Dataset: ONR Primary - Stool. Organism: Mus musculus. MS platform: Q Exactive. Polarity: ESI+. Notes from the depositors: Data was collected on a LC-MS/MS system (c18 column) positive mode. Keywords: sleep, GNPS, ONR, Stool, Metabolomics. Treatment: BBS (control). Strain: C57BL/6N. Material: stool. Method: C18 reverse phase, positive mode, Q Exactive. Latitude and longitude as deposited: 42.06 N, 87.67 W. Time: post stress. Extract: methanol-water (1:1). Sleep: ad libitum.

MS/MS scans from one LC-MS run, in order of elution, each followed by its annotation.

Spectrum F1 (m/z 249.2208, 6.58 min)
67.055 (37) (C5H7+ loss of C12H22O)
69.070 (37) (C5H9+ loss of C12H20O)
81.034 (38) (C5H5O+ loss of C12H24)
81.070 (46) (C6H9+ loss of C11H20O)
93.070 (30) (C7H9+ loss of C10H20O)
95.049 (24) (C6H7O+ loss of C11H22)
95.086 (33) (C7H11+ loss of C10H18O)
107.085 (24) (C8H11+ loss of C9H18O)
109.101 (24) (C8H13+ loss of C9H16O)
119.086 (21) (C9H11+ loss of C8H18O)
133.101 (34) (C10H13+ loss of C7H16O)
151.112 (46) (C10H15O+ loss of C7H14)
189.164 (28) (C14H21+ loss of C3H8O)
249.221 (100) (C17H29O+ (precursor))
Which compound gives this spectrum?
Composition C17H29O+; not identified further. (p = 1.00)

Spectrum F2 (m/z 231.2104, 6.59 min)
67.055 (21) (C5H7+ loss of C12H20)
79.055 (16) (C6H7+ loss of C11H20)
81.070 (24) (C6H9+ loss of C11H18)
93.070 (25) (C7H9+ loss of C10H18)
95.086 (22) (C7H11+ loss of C10H16)
105.070 (24) (C8H9+ loss of C9H18)
119.086 (27) (C9H11+ loss of C8H16)
121.102 (20) (C9H13+ loss of C8H14)
133.101 (35) (C10H13+ loss of C7H14)
135.117 (25) (C10H15+ loss of C7H12)
147.117 (30) (C11H15+ loss of C6H12)
161.133 (29) (C12H17+ loss of C5H10)
175.149 (16) (C13H19+ loss of C4H8)
231.210 (100) (C17H27+ (precursor))
Identity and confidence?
Composition C17H27+; not identified further. (p = 1.00)

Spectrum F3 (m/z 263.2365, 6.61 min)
67.055 (42) (C5H7+ loss of C13H24O)
81.070 (61) (C6H9+ loss of C12H22O)
93.070 (27) (C7H9+ loss of C11H22O)
95.086 (86) (C7H11+ loss of C11H20O)
107.086 (35) (C8H11+ loss of C10H20O)
109.101 (53) (C8H13+ loss of C10H18O)
121.101 (37) (C9H13+ loss of C9H18O)
123.117 (29) (C9H15+ loss of C9H16O)
133.101 (39) (C10H13+ loss of C8H18O)
147.117 (25) (C11H15+ loss of C7H16O)
149.133 (32) (C11H17+ loss of C7H14O)
217.038 (71)
245.226 (64) (C18H29+ loss of H2O)
263.237 (100) (C18H31O+ (precursor))
What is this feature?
Composition C18H31O+; not identified further. (p = 0.99).
Ranked candidates for C18H30O [M+H]+: octadec-9-en-12-ynal, CCCCCC#CCC=CCCCCCCCC=O 7%; none of these 93%

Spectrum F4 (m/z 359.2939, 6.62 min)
67.054 (13) (C5H7+)
81.070 (36) (C6H9+)
93.070 (25) (C7H9+)
95.086 (46) (C7H11+)
107.085 (34) (C8H11+)
109.101 (47) (C8H13+)
121.101 (100) (C9H13+)
123.117 (14) (C9H15+)
135.117 (50) (C10H15+)
149.132 (36) (C11H17+)
161.133 (13) (C12H17+ loss of C12H22O2)
163.148 (18) (C12H19+ loss of C12H20O2)
195.138 (13) (C12H19O2+ loss of C12H20)
359.295 (40) (C24H39O2+ (precursor))
Annotation?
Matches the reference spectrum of Lithocholic acid. Formula C24H40O3, ion [M+H-H2O]+, structure CC(CCC(=O)O)C1CCC2C3CCC4CC(O)CCC4(C)C3CCC12C.

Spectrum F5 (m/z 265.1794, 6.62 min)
67.054 (20) (C5H7+ loss of C11H18O3)
81.070 (28) (C6H9+ loss of C10H16O3)
93.070 (18) (C7H9+ loss of C9H16O3)
95.085 (43) (C7H11+ loss of C9H14O3)
109.101 (31) (C8H13+ loss of C8H12O3)
121.101 (24) (C9H13+ loss of C7H12O3)
123.117 (77) (C9H15+ loss of C7H10O3)
145.101 (26) (C11H13+ loss of C5H12O3)
149.096 (21) (C10H13O+ loss of C6H12O2)
159.117 (25) (C12H15+ loss of C4H10O3)
201.164 (94) (C15H21+ loss of CH2O2 + H2O)
219.174 (51) (C15H23O+ loss of CH2O2)
247.170 (50) (C16H23O2+ loss of H2O)
265.180 (100) (C16H25O3+ (precursor))
What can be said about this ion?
Likely formula C16H24O3 ([M+H]+, ion C16H25O3+). (p = 0.80)

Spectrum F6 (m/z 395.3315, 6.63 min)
81.070 (12) (C6H9+)
93.070 (12) (C7H9+)
95.086 (40) (C7H11+)
105.070 (14) (C8H9+)
107.085 (13) (C8H11+)
109.101 (26) (C8H13+)
119.086 (30) (C9H11+)
121.101 (14) (C9H13+)
133.101 (14) (C10H13+)
145.101 (16) (C11H13+)
155.011 (14)
173.133 (17) (C13H17+)
187.148 (29) (C14H19+)
395.332 (100) (C28H43O+ (precursor))
What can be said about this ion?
Composition C28H43O+; not identified further. (p = 0.97)

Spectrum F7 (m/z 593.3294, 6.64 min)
105.935 (5)
121.102 (7)
122.150 (5)
180.102 (60) (C10H14NO2+)
181.106 (11)
205.107 (5) (C9H17O5+)
273.160 (6) (C16H21N2O2+)
301.154 (100) (C17H21N2O3+)
302.158 (26)
412.386 (5)
440.317 (5) (C28H42NO3+ loss of C5H3N3O3)
450.832 (5)
537.888 (6)
Identity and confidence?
Likely formula C33H44N4O6 ([M+H]+, ion C33H45N4O6+). (p = 0.98).
Ranked candidates for C33H44N4O6 [M+H]+: Urobilinogen, CCC1=C(C)C(Cc2[nH]c(Cc3[nH]c(CC4NC(=O)C(C)=C4CC)c(C)c3CCC(=O)O)c(CCC(=O)O)c2C)NC1=O 45%; none of these 55%

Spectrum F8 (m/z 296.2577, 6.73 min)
55.055 (9) (C4H7+)
67.055 (8) (C5H7+)
69.070 (10) (C5H9+)
71.086 (13) (C5H11+)
81.070 (14) (C6H9+)
83.085 (10) (C6H11+)
95.086 (13) (C7H11+)
99.080 (9) (C6H11O+ loss of C12H23NO)
109.101 (8) (C8H13+ loss of C10H21NO2)
110.060 (12) (C6H8NO+ loss of C12H26O)
121.102 (8) (C9H13+ loss of C9H21NO2)
250.253 (11) (C17H32N+ loss of CH2O2)
277.216 (10)
278.247 (100) (C18H32NO+ loss of H2O)
Annotation?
Composition C18H34NO2+; not identified further. (p = 0.99)

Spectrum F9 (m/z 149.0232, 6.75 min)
65.039 (6) (C5H5+ loss of C3O3)
79.054 (2)
81.070 (3)
91.054 (1)
93.033 (3) (C6H5O+ loss of C2O2)
93.070 (8)
98.036 (1)
105.070 (2)
107.085 (4)
111.044 (1)
121.028 (26) (C7H5O2+ loss of CO)
121.101 (5)
122.032 (1)
149.023 (100) (C8H5O3+ (precursor))
Identity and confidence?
Composition C8H5O3+; not identified further. Possibly formed in the source. (p = 1.00)

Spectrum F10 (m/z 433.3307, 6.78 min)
85.065 (6) (C5H9O+)
147.117 (13) (C11H15+)
159.117 (6) (C12H15+)
161.132 (7) (C12H17+)
173.132 (6) (C13H17+)
179.037 (8)
196.064 (5)
255.211 (60) (C19H27+ loss of C8H18O4)
256.214 (5)
273.221 (100) (C19H29O+ loss of C8H16O3)
274.224 (8)
357.279 (6)
415.321 (26)
433.331 (13) (C27H45O4+ (precursor))
What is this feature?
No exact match. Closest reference: Tigogenin, CC1CCC2(OC1)OC1CC3C4CCC5CC(O)CCC5(C)C4CCC3(C)C1C2C ([M+H]+ 417.3363), shifted by +15.9949 (+O). Formula C27H44O4, [M+H]+. Treat the relationship as a lead only.

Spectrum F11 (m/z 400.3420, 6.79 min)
57.070 (4) (C4H9+)
60.081 (13) (C3H10N+)
81.070 (4)
85.028 (100) (C4H5O2+)
95.086 (5) (C7H11+)
341.269 (5) (C20H37O4+ loss of C3H9N)
400.342 (35) (C23H46NO4+ (precursor))
What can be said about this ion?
Composition C23H46NO4+; not identified further. (p = 1.00)

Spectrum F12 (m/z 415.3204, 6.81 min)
95.085 (6) (C7H11+)
107.086 (6) (C8H11+)
121.101 (6) (C9H13+)
133.101 (6) (C10H13+)
145.101 (8) (C11H13+)
147.117 (19) (C11H15+)
159.117 (12) (C12H15+)
161.132 (17) (C12H17+)
173.133 (11) (C13H17+)
255.210 (100) (C19H27+ loss of C8H16O3)
256.214 (10)
273.221 (89) (C19H29O+ loss of C8H14O2)
274.225 (7)
415.319 (17) (C27H43O3+ (precursor))
Annotation?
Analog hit: Tigogenin | CC1CCC2(OC1)OC1CC3C4CCC5CC(O)CCC5(C)C4CCC3(C)C1C2C | [M+H]+ | delta -2.0157 | -H2. Ion C27H43O3+, neutral C27H42O3. Likely change: two fewer hydrogens (one more ring or double bond). The formula is firmer than the structure. Co-elutes with F10, which gives this ion as a fragment: possibly formed in the source.
